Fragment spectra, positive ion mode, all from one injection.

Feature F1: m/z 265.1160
strong [over 50%]: 265.114 [C11H18N2NaO4+ precursor]
medium [15 to 50%]: 248.089 [C11H15NNaO4+]
weak [up to 15%]: 91.055, 100.074, 107.085 [C8H11+], 144.926, 145.054, 149.093, 158.072, 164.087, 177.072, 192.979, 194.999, 204.065 [C9H11NNaO3+], 204.935, 205.068, 205.105, 205.117, 205.157, 222.091, 222.111 [C10H17NNaO3+], 223.089, 247.130
Best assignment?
Ion formula C11H18N2NaO4+; adduct and structure open. This ion alone may not settle the call. Confidence 0.97. Elutes at 26 s.

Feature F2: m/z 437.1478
strong [over 50%]: 207.091, 437.148 [C22H22ClN6O2+ precursor]
medium [15 to 50%]: 180.081 [C13H10N+], 190.065 [C14H8N+], 235.098
weak [up to 15%]: 152.061, 153.070 [C12H9+], 178.076 [C6H13ClN3O+], 179.077, 185.045, 191.071, 192.068, 203.057, 205.076 [C14H9N2+], 206.083, 365.150, 419.131
What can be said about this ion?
Neutral formula C22H21ClN6O2 ([M+H]+); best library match Losartan carboxylic acid, SMILES CCCCc1nc(Cl)c(C(=O)O)n1Cc1ccc(-c2ccccc2-c2nn[nH]n2)cc1. Elutes at 20 s.

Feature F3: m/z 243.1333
strong [over 50%]: 243.135 [C11H19N2O4+ precursor]
medium [15 to 50%]: 69.072, 139.112 [C9H15O+], 155.106 [C9H15O2+], 183.101 [C10H15O3+], 200.129 [C10H18NO3+]
weak [up to 15%]: 55.057, 57.036, 109.104, 111.085, 111.117 [C8H15+], 113.063, 114.058, 121.104, 127.111, 132.065 [C5H10NO3+], 143.152, 154.123 [C9H16NO+], 157.061 [C6H9N2O3+], 157.129, 183.143, 207.134, 226.107 [C11H16NO4+]
What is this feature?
Ion C11H19N2O4+, likely [M+H]+ of C11H18N2O4; structure open. Confidence 0.72. Elutes at 26 s.
Possible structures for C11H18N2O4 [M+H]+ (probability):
- 5-(2-hydroxyethyl)-5-pentyl-1,3-diazinane-2,4,6-trione, CCCCCC1(CCO)C(=O)NC(=O)NC1=O, p=0.10
- CC(C)CCC1(CCO)C(=O)NC(=O)NC1=O, p=0.09
- 3'-Hydroxypentobarbital, CCC1(C(C)CC(C)O)C(=O)NC(=O)NC1=O, p=0.07
- 5-ethyl-5-(5-hydroxypentan-2-yl)-1,3-diazinane-2,4,6-trione, CCC1(C(C)CCCO)C(=O)NC(=O)NC1=O, p=0.06
- not listed, p=0.68

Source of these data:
Run type: pooled QC
Title: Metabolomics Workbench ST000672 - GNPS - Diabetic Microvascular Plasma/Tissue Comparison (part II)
